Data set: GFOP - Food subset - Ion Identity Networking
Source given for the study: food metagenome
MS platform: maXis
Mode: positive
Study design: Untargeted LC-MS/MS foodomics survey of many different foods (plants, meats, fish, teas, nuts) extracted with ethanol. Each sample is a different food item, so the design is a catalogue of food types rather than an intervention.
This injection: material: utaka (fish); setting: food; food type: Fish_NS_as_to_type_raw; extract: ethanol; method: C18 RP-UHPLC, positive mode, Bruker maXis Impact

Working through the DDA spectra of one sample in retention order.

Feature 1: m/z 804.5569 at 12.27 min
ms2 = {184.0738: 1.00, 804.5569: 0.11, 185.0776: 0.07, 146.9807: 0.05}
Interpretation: [M+H]+ of PC 38:7, C46H78NO8P.
Fragment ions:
- 184.0738: C5H15NO4P+
- 804.5569: precursor

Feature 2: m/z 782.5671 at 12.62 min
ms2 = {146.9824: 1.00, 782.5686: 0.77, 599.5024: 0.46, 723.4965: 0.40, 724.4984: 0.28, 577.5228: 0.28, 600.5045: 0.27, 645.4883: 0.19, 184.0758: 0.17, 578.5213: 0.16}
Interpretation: C42H82NNaO8P+; most likely C42H82NO8P as [M+Na]+. No structure assigned. Likely class: Glycerophospholipids.
Fragment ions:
- 146.9824: C2H5NaO4P+
- 600.5045: C36H67NNaO4+ (loss of C6H15O4P)
- 723.4965: C39H73NaO8P+ (loss of C3H9N)
- 724.4984: C38H72NNaO8P+ (loss of C4H10)
- 782.5686: precursor

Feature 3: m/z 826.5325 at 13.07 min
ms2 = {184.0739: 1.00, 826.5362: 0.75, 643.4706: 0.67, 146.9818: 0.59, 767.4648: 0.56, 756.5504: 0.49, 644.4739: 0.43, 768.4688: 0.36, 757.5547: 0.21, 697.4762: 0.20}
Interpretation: Ion formula C46H78NNaO8P+; adduct and structure open. Likely class: Glycerophospholipids.
Fragment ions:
- 146.9818: C2H5NaO4P+
- 767.4648: C43H69NaO8P+ (loss of C3H9N)
- 768.4688: C42H68NNaO8P+ (loss of C4H10)
- 826.5362: precursor

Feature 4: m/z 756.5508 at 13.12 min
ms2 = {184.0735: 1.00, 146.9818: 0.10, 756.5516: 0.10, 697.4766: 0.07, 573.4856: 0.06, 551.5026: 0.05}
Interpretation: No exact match. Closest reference: PC 36:1 ([M+Na]+ 810.5983), shifted by -54.0470 (-C4H6). 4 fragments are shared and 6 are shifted. That gives C40H80NO8P ([M+Na]+). The scaffold is a hypothesis.
Fragment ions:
- 146.9818: C2H5NaO4P+
- 697.4766: C37H71NaO8P+ (loss of C3H9N)
- 756.5516: precursor
